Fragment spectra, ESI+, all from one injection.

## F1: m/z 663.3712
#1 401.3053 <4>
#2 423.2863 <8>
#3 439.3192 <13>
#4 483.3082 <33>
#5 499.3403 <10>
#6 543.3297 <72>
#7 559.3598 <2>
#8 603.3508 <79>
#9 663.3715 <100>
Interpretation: Ion C34H56NaO11+, likely [M+Na]+ of C34H56O11; structure open. Estimated probability 0.98. RT 7.9 min.
Peak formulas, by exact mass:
  663.3715: precursor
  603.3508: C32H52NaO9+
  543.3297: C30H48NaO7+
  499.3403: C29H48NaO5+
  483.3082: C28H44NaO5+
  439.3192: C27H44NaO3+
  423.2863: C26H40NaO3+

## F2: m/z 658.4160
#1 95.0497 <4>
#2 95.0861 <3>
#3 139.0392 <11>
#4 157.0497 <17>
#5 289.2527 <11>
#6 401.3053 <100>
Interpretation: Ion C34H60NO11+, likely [M+NH4]+ of C34H56O11; structure open. Another ion of the same compound would help confirm this. Estimated probability 0.91. RT 7.9 min.
Peak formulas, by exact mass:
  401.3053: C26H41O3+
  289.2527: C20H33O+
  157.0497: C7H9O4+
  139.0392: C7H7O3+
  95.0497: C6H7O+

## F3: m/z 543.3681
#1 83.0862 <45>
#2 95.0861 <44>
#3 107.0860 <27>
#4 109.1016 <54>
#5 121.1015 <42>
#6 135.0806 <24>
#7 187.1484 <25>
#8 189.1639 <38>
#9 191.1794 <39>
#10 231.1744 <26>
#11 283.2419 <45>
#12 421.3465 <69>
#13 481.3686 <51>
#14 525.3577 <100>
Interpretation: Best ion formula, uncertain: C33H51O6+. Estimated probability 0.79. RT 8.0 min.
Peak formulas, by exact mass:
  525.3577: C33H49O5+
  481.3686: C32H49O3+
  421.3465: C30H45O+
  283.2419: C21H31+
  231.1744: C16H23O+
  191.1794: C14H23+
  189.1639: C14H21+
  187.1484: C14H19+
  135.0806: C9H11O+
  121.1015: C9H13+
  109.1016: C8H13+
  107.0860: C8H11+
  95.0861: C7H11+
  83.0862: C6H11+

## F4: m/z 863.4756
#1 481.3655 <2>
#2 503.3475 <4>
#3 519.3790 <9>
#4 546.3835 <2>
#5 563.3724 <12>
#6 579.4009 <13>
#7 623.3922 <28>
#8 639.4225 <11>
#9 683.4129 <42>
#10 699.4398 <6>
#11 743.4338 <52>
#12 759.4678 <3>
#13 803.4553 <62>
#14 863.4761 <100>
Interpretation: Ion C44H72NaO15+, likely [M+Na]+ of C44H72O15; structure open. Estimated probability 0.96. RT 8.0 min.
Peak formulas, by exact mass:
  863.4761: precursor
  803.4553: C42H68NaO13+
  743.4338: C40H64NaO11+
  683.4129: C38H60NaO9+
  639.4225: C37H60NaO7+
  623.3922: C36H56NaO7+
  579.4009: C35H56NaO5+
  563.3724: C34H52NaO5+

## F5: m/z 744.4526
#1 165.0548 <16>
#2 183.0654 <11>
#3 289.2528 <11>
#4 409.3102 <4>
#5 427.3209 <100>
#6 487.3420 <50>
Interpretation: Ion C38H66NO13+, likely [M+NH4]+ of C38H62O13; structure open. Estimated probability 0.98. RT 8.0 min.
Peak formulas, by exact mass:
  487.3420: C30H47O5+
  427.3209: C28H43O3+
  289.2528: C20H33O+
  183.0654: C9H11O4+
  165.0548: C9H9O3+

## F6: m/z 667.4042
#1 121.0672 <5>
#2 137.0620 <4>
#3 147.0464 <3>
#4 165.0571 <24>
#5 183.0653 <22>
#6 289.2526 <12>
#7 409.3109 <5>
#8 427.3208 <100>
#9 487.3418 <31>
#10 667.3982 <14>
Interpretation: The ion is C36H59O11+. Estimated probability 0.90. RT 8.0 min.
Peak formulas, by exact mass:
  487.3418: C30H47O5+
  427.3208: C28H43O3+
  409.3109: C28H41O2+
  289.2526: C20H33O+
  183.0653: C9H11O4+

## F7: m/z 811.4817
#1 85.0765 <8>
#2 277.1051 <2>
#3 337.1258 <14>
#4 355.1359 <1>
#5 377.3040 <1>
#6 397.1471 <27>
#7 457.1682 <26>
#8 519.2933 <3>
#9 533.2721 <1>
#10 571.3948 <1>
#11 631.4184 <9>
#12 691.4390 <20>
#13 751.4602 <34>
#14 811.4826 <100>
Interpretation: Ion C41H72NaO14+, likely [M+Na]+ of C41H72O14; structure open. Estimated probability 0.93. RT 8.0 min.
Peak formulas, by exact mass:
  811.4826: precursor
  751.4602: C39H68NaO12+
  691.4390: C37H64NaO10+
  631.4184: C35H60NaO8+
  519.2933: C27H44NaO8+
  457.1682: C19H30NaO11+
  397.1471: C17H26NaO9+
  355.1359: C15H24NaO8+
  337.1258: C15H22NaO7+
  277.1051: C13H18NaO5+

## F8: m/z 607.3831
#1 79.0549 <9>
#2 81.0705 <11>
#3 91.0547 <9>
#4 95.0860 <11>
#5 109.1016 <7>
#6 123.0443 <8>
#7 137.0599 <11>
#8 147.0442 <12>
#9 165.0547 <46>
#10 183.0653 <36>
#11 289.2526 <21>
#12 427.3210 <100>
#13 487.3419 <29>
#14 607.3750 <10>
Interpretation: The ion is C34H55O9+. Estimated probability 0.99. RT 8.0 min.
Peak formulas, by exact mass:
  487.3419: C30H47O5+
  427.3210: C28H43O3+
  289.2526: C20H33O+
  183.0653: C9H11O4+
  165.0547: C9H9O3+
  147.0442: C9H7O2+
  137.0599: C8H9O2+
  123.0443: C7H7O2+
  109.1016: C8H13+
  95.0860: C7H11+
  91.0547: C7H7+
  81.0705: C6H9+
  79.0549: C6H7+

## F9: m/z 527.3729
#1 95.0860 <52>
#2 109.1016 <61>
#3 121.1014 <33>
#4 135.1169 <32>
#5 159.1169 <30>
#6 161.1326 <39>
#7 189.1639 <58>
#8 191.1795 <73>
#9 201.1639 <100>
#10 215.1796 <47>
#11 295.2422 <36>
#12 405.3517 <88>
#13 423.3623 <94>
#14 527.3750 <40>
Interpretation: The ion is C33H51O5+. Estimated probability 0.97. RT 8.1 min.
Peak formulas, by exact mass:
  527.3750: precursor
  423.3623: C30H47O+
  405.3517: C30H45+
  295.2422: C22H31+
  215.1796: C16H23+
  201.1639: C15H21+
  191.1795: C14H23+
  189.1639: C14H21+
  161.1326: C12H17+
  159.1169: C12H15+
  135.1169: C10H15+
  121.1014: C9H13+
  109.1016: C8H13+
  95.0860: C7H11+

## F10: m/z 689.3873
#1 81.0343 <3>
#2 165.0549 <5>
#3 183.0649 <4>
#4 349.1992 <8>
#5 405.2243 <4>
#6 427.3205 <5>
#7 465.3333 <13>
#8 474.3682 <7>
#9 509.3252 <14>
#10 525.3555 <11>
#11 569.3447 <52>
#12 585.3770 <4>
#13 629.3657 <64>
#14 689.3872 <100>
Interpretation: Ion C36H58NaO11+, likely [M+Na]+ of C36H58O11; structure open. Estimated probability 0.97. RT 8.1 min.
Peak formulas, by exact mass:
  689.3872: precursor
  629.3657: C34H54NaO9+
  569.3447: C32H50NaO7+
  525.3555: C31H50NaO5+
  509.3252: C30H46NaO5+
  465.3333: C29H46NaO3+
  405.2243: C21H34NaO6+
  349.1992: C18H30NaO5+
  183.0649: C9H11O4+
  165.0549: C9H9O3+
  81.0343: C5H5O+

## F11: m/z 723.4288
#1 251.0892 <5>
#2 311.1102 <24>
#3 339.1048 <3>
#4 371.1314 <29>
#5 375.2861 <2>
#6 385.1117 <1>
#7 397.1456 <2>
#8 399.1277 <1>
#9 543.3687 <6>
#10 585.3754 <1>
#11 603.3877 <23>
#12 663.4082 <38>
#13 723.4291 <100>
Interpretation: Ion C37H64NaO12+, likely [M+Na]+ of C37H64O12; structure open. Estimated probability 0.99. RT 8.1 min.
Peak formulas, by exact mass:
  723.4291: precursor
  663.4082: C35H60NaO10+
  543.3687: C31H52NaO6+
  375.2861: C22H40NaO3+
  371.1314: C15H24NaO9+
  339.1048: C14H20NaO8+
  311.1102: C13H20NaO7+
  251.0892: C11H16NaO5+

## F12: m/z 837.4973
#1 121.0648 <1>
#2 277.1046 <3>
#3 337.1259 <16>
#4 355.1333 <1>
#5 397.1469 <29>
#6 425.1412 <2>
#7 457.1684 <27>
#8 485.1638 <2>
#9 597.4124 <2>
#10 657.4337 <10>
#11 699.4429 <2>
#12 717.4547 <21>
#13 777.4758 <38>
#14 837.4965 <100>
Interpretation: Ion C43H74NaO14+, likely [M+Na]+ of C43H74O14; structure open. Estimated probability 0.98. RT 8.2 min.
Peak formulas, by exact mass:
  837.4965: precursor
  777.4758: C41H70NaO12+
  717.4547: C39H66NaO10+
  699.4429: C39H64NaO9+
  657.4337: C37H62NaO8+
  597.4124: C35H58NaO6+
  485.1638: C20H30NaO12+
  457.1684: C19H30NaO11+
  397.1469: C17H26NaO9+
  337.1259: C15H22NaO7+
  277.1046: C13H18NaO5+

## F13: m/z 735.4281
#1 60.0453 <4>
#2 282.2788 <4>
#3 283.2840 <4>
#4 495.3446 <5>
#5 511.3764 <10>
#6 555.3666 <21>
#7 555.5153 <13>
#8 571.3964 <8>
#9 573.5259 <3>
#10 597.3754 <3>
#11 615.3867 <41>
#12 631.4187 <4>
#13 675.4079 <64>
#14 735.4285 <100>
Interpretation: Ion C38H64NaO12+, likely [M+Na]+ of C38H64O12; structure open. Estimated probability 0.92. RT 8.2 min.
Peak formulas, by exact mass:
  735.4285: precursor
  675.4079: C36H60NaO10+
  615.3867: C34H56NaO8+
  597.3754: C34H54NaO7+
  571.3964: C33H56NaO6+
  555.3666: C32H52NaO6+
  511.3764: C31H52NaO4+
  495.3446: C30H48NaO4+

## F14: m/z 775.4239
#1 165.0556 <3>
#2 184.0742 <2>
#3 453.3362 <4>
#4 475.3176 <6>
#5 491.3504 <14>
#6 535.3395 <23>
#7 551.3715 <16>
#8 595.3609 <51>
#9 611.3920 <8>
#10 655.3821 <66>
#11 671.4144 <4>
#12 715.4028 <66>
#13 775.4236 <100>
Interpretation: Ion C40H64NaO13+, likely [M+Na]+ of C40H64O13; structure open. Estimated probability 0.95. RT 8.2 min.
Peak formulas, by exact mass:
  775.4236: precursor
  715.4028: C38H60NaO11+
  655.3821: C36H56NaO9+
  611.3920: C35H56NaO7+
  595.3609: C34H52NaO7+
  535.3395: C32H48NaO5+
  491.3504: C31H48NaO3+
  475.3176: C30H44NaO3+

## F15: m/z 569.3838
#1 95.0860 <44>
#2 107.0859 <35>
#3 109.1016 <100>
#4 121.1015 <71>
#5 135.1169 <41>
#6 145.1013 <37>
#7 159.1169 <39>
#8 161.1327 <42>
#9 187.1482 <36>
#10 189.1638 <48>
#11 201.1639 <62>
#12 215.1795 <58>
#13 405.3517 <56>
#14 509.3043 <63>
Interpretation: The ion is C35H53O6+. Estimated probability 0.97. RT 8.3 min.
Peak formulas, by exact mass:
  405.3517: C30H45+
  215.1795: C16H23+
  201.1639: C15H21+
  189.1638: C14H21+
  187.1482: C14H19+
  161.1327: C12H17+
  159.1169: C12H15+
  145.1013: C11H13+
  135.1169: C10H15+
  121.1015: C9H13+
  109.1016: C8H13+
  107.0859: C8H11+
  95.0860: C7H11+

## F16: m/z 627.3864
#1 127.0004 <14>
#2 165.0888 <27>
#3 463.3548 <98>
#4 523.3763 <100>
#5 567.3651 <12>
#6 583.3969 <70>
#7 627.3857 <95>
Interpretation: Ion C35H56NaO8+, likely [M+Na]+ of C35H56O8; structure open. Likely class: Prenol lipids. Estimated probability 0.99. RT 8.3 min.
Possible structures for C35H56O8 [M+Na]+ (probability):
  Papyriferic acid, CC(=O)OC1CC2C3(C)CCC(OC(=O)CC(=O)O)C(C)(C)C3CCC2(C)C2(C)CCC(C3(C)CCC(C(C)(C)O)O3)C12 48%
  CC(=O)OC1CC2C3(C)CCC(OC(=O)CC(=O)O)C(C)(C)C3CCC2(C)C2(C)CCC(O)(C(C)(O)CCC=C(C)C)C12 5%
  something else 47%
Peak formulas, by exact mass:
  627.3857: precursor
  583.3969: C34H56NaO6+
  567.3651: C33H52NaO6+
  523.3763: C32H52NaO4+
  463.3548: C30H48NaO2+
  165.0888: C8H14NaO2+
  127.0004: C3H4NaO4+

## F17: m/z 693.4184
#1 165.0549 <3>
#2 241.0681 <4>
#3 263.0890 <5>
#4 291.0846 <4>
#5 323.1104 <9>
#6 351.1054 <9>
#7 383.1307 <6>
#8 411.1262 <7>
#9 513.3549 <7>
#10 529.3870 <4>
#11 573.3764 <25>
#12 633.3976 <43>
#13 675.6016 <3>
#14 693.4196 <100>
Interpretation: Ion C36H62NaO11+, likely [M+Na]+ of C36H62O11; structure open. Estimated probability 0.95. RT 8.3 min.
Peak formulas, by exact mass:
  693.4196: precursor
  633.3976: C34H58NaO9+
  573.3764: C32H54NaO7+
  529.3870: C31H54NaO5+
  513.3549: C30H50NaO5+
  411.1262: C17H24NaO10+
  383.1307: C16H24NaO9+
  351.1054: C15H20NaO8+
  323.1104: C14H20NaO7+
  291.0846: C13H16NaO6+
  263.0890: C12H16NaO5+
  241.0681: C9H14NaO6+
  165.0549: C9H9O3+

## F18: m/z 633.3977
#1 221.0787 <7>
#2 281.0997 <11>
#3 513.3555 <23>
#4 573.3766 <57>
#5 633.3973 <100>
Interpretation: Ion C34H58NaO9+, likely [M+Na]+ of C34H58O9; structure open. Estimated probability 0.97. RT 8.3 min.
Peak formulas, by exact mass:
  633.3973: precursor
  573.3766: C32H54NaO7+
  513.3555: C30H50NaO5+
  281.0997: C12H18NaO6+
  221.0787: C10H14NaO4+

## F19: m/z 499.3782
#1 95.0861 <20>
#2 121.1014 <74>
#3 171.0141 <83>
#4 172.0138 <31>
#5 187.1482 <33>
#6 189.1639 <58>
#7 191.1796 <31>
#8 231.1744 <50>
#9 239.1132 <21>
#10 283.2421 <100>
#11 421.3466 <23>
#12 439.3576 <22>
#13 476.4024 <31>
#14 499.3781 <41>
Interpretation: The ion is C32H51O4+. Estimated probability 1.00. RT 8.3 min.
Peak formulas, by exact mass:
  499.3781: precursor
  439.3576: C30H47O2+
  421.3466: C30H45O+
  283.2421: C21H31+
  231.1744: C16H23O+
  191.1796: C14H23+
  189.1639: C14H21+
  187.1482: C14H19+
  121.1014: C9H13+
  95.0861: C7H11+

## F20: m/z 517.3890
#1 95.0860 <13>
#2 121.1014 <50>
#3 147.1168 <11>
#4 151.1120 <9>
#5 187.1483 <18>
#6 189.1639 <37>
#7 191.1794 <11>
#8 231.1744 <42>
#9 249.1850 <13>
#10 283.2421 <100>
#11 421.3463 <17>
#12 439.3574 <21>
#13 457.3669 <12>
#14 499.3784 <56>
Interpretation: Ion C32H53O5+, likely [M+H]+ of C32H52O5; structure open. Estimated probability 0.85. RT 8.4 min.
Peak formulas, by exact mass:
  499.3784: C32H51O4+
  457.3669: C30H49O3+
  439.3574: C30H47O2+
  421.3463: C30H45O+
  283.2421: C21H31+
  249.1850: C16H25O2+
  231.1744: C16H23O+
  191.1794: C14H23+
  189.1639: C14H21+
  187.1483: C14H19+
  151.1120: C10H15O+
  147.1168: C11H15+
  121.1014: C9H13+
  95.0860: C7H11+

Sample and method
Source: Betula populifolia
Instrument: Orbitrap Fusion
Setting: botanical garden, adult live plants
Material: leaf
Title: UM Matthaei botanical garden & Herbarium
